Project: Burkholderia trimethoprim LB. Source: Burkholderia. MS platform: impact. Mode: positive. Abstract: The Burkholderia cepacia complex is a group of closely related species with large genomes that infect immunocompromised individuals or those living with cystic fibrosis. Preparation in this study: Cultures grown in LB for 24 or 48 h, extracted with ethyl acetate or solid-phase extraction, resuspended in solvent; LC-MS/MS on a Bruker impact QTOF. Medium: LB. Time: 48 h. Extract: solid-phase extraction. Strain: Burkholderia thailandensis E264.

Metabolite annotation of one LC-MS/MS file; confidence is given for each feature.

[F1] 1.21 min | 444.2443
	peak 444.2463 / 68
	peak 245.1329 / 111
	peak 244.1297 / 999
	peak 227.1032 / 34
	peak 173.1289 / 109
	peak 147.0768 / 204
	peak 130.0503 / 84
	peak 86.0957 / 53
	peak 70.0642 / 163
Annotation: Likely formula C19H33N5O7 ([M+H]+, ion C19H34N5O7+).
Peaks:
86.0957: C5H12N+
130.0503: C5H8NO3+
147.0768: C5H11N2O3+
173.1289: C8H17N2O2+
244.1297: C10H18N3O4+
444.2463: C19H34N5O7+ precursor
Ranked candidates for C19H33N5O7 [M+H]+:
CCC(C)C(NC(=O)C(N)CO)C(=O)N1CCCC1C(=O)NC(CCC(N)=O)C(=O)O (in silico) (0.13)
CC(C)CC(NC(=O)C(N)CO)C(=O)N1CCCC1C(=O)NC(CCC(N)=O)C(=O)O (in silico) (0.06)
none of these (0.81)

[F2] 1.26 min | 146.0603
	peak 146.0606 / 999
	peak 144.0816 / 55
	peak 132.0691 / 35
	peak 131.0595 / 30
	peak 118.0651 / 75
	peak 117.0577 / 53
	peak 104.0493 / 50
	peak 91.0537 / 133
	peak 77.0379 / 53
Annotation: Composition C9H8NO+; not identified further.
Peaks:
77.0379: C6H5+ loss of C3H3NO
91.0537: C7H7+ loss of C2HNO
104.0493: C7H6N+ loss of C2H2O
117.0577: C8H7N+•
118.0651: C8H8N+ loss of CO
146.0606: C9H8NO+ precursor

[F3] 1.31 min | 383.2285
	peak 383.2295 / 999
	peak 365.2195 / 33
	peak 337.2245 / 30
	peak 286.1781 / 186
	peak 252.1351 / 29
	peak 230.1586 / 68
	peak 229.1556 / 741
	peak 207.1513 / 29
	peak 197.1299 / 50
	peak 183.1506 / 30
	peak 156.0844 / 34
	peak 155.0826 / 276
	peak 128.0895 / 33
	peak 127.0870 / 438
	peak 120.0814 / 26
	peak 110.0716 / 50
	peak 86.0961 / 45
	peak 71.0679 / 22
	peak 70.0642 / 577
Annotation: Likely formula C18H30N4O5 ([M+H]+, ion C18H31N4O5+). Likely class: Polypeptides.
Peaks:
86.0961: C5H12N+
110.0716: C5H8N3+
127.0870: C6H11N2O+
155.0826: C7H11N2O2+
197.1299: C10H17N2O2+
229.1556: C11H21N2O3+
337.2245: C17H29N4O3+ loss of CH2O2
365.2195: C18H29N4O4+ loss of H2O
383.2295: C18H31N4O5+ precursor
Ranked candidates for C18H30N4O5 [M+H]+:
CCC(C)C(NC(=O)C1CCCN1C(=O)CNC(=O)C1CCCN1)C(=O)O (in silico) (0.13)
CC(C)CC(NC(=O)C1CCCN1C(=O)CNC(=O)C1CCCN1)C(=O)O (in silico) (0.05)
none of these (0.82)

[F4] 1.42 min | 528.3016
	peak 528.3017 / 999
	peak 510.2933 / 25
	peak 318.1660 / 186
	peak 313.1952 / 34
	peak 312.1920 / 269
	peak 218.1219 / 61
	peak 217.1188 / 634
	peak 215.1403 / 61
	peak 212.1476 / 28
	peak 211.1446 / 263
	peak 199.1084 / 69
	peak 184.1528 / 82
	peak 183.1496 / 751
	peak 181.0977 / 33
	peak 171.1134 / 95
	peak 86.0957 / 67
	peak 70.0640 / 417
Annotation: Likely formula C24H41N5O8 ([M+H]+, ion C24H42N5O8+). Likely class: Polypeptides.
Peaks:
86.0957: C5H12N+
171.1134: C8H15N2O2+
181.0977: C9H13N2O2+
199.1084: C9H15N2O3+
211.1446: C11H19N2O2+
215.1403: C10H19N2O3+
217.1188: C9H17N2O4+
312.1920: C15H26N3O4+
318.1660: C13H24N3O6+
528.3017: C24H42N5O8+ precursor
Ranked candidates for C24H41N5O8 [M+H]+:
CC(C)CC(NC(=O)C1CCCN1)C(=O)NC(C(=O)N1CCCC1C(=O)NC(C(=O)O)C(C)O)C(C)O (in silico) (0.13)
CCC(C)C(NC(=O)C1CCCN1)C(=O)NC(C(=O)N1CCCC1C(=O)NC(C(=O)O)C(C)O)C(C)O (in silico) (0.05)
none of these (0.82)

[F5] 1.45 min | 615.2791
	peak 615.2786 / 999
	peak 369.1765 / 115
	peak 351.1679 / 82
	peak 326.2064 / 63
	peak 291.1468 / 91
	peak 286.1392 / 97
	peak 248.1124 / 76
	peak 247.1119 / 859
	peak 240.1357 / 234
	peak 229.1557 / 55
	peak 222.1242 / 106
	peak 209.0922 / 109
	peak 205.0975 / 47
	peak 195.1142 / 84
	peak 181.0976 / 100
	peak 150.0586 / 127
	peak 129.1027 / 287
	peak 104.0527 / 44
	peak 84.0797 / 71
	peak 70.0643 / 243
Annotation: Likely formula C26H42N6O9S ([M+H]+, ion C26H43N6O9S+). Likely class: Polypeptides.
Peaks:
70.0643: C4H8N+
104.0527: C4H10NS+
129.1027: C6H13N2O+
150.0586: C5H12NO2S+
181.0976: C9H13N2O2+
195.1142: C10H15N2O2+
205.0975: C11H13N2O2+
209.0922: C10H13N2O3+
222.1242: C11H16N3O2+
229.1557: C11H21N2O3+
240.1357: C11H18N3O3+
291.1468: C14H19N4O3+
351.1679: C16H23N4O5+
615.2786: C26H43N6O9S+ precursor
Ranked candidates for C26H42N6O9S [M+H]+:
CSCCC(NC(=O)C1CCCN1C(=O)C(CCC(=O)O)NC(=O)C(CCCCN)NC(=O)C1CCC(=O)N1)C(=O)O (in silico) (0.21)
none of these (0.79)

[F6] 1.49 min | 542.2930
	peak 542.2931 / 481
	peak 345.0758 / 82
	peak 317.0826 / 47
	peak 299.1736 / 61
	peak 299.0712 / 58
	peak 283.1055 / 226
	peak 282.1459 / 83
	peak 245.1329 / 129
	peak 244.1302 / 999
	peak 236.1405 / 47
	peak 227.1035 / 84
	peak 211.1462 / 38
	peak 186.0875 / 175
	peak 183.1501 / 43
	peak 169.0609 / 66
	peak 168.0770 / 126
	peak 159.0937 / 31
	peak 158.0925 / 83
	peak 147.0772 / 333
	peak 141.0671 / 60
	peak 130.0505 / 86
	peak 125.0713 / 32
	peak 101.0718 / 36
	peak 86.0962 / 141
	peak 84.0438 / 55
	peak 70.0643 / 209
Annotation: Likely formula C23H39N7O8 ([M+H]+, ion C23H40N7O8+). Likely class: Polypeptides.
Peaks:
84.0438: C4H6NO+
86.0962: C5H12N+
130.0505: C5H8NO3+
141.0671: C6H9N2O2+
147.0772: C5H11N2O3+
158.0925: C6H12N3O2+
168.0770: C7H10N3O2+
169.0609: C7H9N2O3+
186.0875: C7H12N3O3+
236.1405: C12H18N3O2+
542.2931: C23H40N7O8+ precursor
Ranked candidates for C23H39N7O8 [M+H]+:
CC(C)CC(NC(=O)CNC(=O)C(N)CCC(N)=O)C(=O)N1CCCC1C(=O)NC(CCC(N)=O)C(=O)O (in silico) (0.10)
CCC(C)C(NC(=O)CNC(=O)C(N)CCC(N)=O)C(=O)N1CCCC1C(=O)NC(CCC(N)=O)C(=O)O (in silico) (0.03)
none of these (0.87)

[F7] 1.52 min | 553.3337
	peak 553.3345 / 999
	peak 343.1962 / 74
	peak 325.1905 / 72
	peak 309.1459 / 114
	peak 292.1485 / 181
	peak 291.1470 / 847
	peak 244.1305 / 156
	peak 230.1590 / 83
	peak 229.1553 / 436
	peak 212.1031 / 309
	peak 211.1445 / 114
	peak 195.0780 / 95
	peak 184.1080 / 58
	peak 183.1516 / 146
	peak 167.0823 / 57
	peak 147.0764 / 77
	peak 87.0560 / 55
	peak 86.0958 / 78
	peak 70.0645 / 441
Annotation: Likely formula C26H44N6O7 ([M+H]+, ion C26H45N6O7+).
Peaks:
70.0645: C4H8N+
86.0958: C5H12N+
87.0560: C3H7N2O+
147.0764: C5H11N2O3+
167.0823: C8H11N2O2+
184.1080: C8H14N3O2+
195.0780: C9H11N2O3+
211.1445: C11H19N2O2+
212.1031: C9H14N3O3+
229.1553: C11H21N2O3+
244.1305: C10H18N3O4+
309.1459: C15H21N2O5+
343.1962: C10H27N6O7+
553.3345: C26H45N6O7+ precursor

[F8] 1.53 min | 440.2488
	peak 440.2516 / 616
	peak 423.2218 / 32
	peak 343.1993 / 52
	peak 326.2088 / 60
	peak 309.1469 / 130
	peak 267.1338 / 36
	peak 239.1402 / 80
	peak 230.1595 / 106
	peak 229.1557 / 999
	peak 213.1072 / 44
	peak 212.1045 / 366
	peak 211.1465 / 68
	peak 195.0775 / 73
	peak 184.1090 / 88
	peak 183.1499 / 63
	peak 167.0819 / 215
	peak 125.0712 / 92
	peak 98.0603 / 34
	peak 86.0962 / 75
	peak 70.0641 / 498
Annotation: Likely formula C20H33N5O6 ([M+H]+, ion C20H34N5O6+).
Peaks:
86.0962: C5H12N+
125.0712: C6H9N2O+
167.0819: C8H11N2O2+
184.1090: C8H14N3O2+
195.0775: C9H11N2O3+
229.1557: C11H21N2O3+
239.1402: C12H19N2O3+
309.1469: C15H21N2O5+
326.2088: C16H28N3O4+
343.1993: C15H27N4O5+ loss of C5H7NO
440.2516: C20H34N5O6+ precursor

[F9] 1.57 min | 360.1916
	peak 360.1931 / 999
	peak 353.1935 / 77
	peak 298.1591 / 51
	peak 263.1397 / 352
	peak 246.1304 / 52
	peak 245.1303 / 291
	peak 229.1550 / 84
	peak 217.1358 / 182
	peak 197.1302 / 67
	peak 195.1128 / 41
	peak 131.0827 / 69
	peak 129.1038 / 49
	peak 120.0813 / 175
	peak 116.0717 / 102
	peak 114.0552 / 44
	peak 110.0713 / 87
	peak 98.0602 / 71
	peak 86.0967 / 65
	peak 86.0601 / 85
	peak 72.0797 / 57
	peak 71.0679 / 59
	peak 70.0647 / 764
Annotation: Likely formula C19H25N3O4 ([M+H]+, ion C19H26N3O4+). Likely class: Polypeptides.
Peaks:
70.0647: C4H8N+
86.0601: C4H8NO+
86.0967: C5H12N+
98.0602: C5H8NO+
110.0713: C5H8N3+
114.0552: C5H8NO2+
116.0717: C5H10NO2+
131.0827: C5H11N2O2+
195.1128: C10H15N2O2+
229.1550: C11H21N2O3+
245.1303: C14H17N2O2+
263.1397: C14H19N2O3+ loss of C5H7NO
360.1931: C19H26N3O4+ precursor
Ranked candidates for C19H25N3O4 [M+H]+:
Pro-Pro-Phe, O=C(O)C(Cc1ccccc1)NC(=O)C1CCCN1C(=O)C1CCCN1 (0.56)
Pro-Phe-Pro, O=C(NC(Cc1ccccc1)C(=O)N1CCCC1C(=O)O)C1CCCN1 (0.04)
none of these (0.40)

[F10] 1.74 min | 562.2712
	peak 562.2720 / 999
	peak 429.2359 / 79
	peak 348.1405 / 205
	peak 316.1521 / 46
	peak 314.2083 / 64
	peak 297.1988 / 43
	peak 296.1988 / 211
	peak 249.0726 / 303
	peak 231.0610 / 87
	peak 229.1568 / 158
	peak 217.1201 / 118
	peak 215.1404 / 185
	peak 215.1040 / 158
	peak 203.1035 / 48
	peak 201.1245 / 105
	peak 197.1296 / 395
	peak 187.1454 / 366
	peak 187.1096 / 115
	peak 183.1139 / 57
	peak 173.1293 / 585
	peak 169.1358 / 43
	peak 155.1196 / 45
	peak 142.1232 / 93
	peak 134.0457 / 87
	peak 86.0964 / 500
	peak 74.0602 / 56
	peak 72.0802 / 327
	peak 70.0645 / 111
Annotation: Likely formula C23H39N5O11 ([M+H]+, ion C23H40N5O11+). Likely class: Carboxylic acids and derivatives.
Peaks:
70.0645: C4H8N+
72.0802: C4H10N+
74.0602: C3H8NO+
86.0964: C5H12N+
142.1232: C8H16NO+
173.1293: C8H17N2O2+
183.1139: C9H15N2O2+
187.1454: C9H19N2O2+
197.1296: C10H17N2O2+
201.1245: C9H17N2O3+
203.1035: C8H15N2O4+
215.1040: C9H15N2O4+
215.1404: C10H19N2O3+
217.1201: C9H17N2O4+
229.1568: C14H19N3+•
231.0610: C8H11N2O6+
249.0726: C8H13N2O7+
314.2083: C15H28N3O4+
316.1521: C13H22N3O6+
348.1405: C13H22N3O8+
562.2720: C23H40N5O11+ precursor
Ranked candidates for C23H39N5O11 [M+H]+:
CCC(C)C(N)C(=O)NC(C(=O)NC(C(=O)NC(CC(=O)O)C(=O)NC(CC(=O)O)C(=O)O)C(C)C)C(C)O (in silico) (0.17)
none of these (0.83)

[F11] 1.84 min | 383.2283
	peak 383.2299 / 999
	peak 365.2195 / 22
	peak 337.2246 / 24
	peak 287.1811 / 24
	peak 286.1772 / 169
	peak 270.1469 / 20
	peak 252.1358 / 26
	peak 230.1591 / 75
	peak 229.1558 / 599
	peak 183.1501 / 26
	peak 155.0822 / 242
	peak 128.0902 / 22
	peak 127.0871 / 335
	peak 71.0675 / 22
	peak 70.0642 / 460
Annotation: Likely formula C18H30N4O5 ([M+H]+, ion C18H31N4O5+). Likely class: Polypeptides.
Peaks:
127.0871: C6H11N2O+
155.0822: C7H11N2O2+
229.1558: C11H21N2O3+
252.1358: C12H18N3O3+
286.1772: C13H24N3O4+ loss of C5H7NO
337.2246: C17H29N4O3+ loss of CH2O2
383.2299: C18H31N4O5+ precursor
Ranked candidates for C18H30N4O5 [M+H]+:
CCC(C)C(NC(=O)C1CCCN1C(=O)CNC(=O)C1CCCN1)C(=O)O (in silico) (0.13)
CC(C)CC(NC(=O)C1CCCN1C(=O)CNC(=O)C1CCCN1)C(=O)O (in silico) (0.05)
none of these (0.82)

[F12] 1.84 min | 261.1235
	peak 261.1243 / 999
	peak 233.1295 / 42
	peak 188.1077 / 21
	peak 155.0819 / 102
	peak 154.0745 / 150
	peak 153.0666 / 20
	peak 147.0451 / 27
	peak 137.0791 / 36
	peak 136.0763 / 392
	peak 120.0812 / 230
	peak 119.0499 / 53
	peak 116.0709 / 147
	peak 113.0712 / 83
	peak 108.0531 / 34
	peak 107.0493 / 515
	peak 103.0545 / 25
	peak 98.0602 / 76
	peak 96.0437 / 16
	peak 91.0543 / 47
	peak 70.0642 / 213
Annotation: Level 3: C14H16N2O3 | [M+H]+ | cyclo(tyrosyl-prolyl) or isomer | C1CC2C(O)=NC(Cc3ccc(O)cc3)C(=O)N2C1.
Peaks:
91.0543: C7H7+
98.0602: C5H8NO+
107.0493: C7H7O+
113.0712: C5H9N2O+
119.0499: C8H7O+
136.0763: C8H10NO+
147.0451: C9H7O2+
153.0666: C7H9N2O2+
154.0745: C7H10N2O2+•
155.0819: C7H11N2O2+
188.1077: C12H14NO+ loss of C2H3NO2
233.1295: C13H17N2O2+ loss of CO
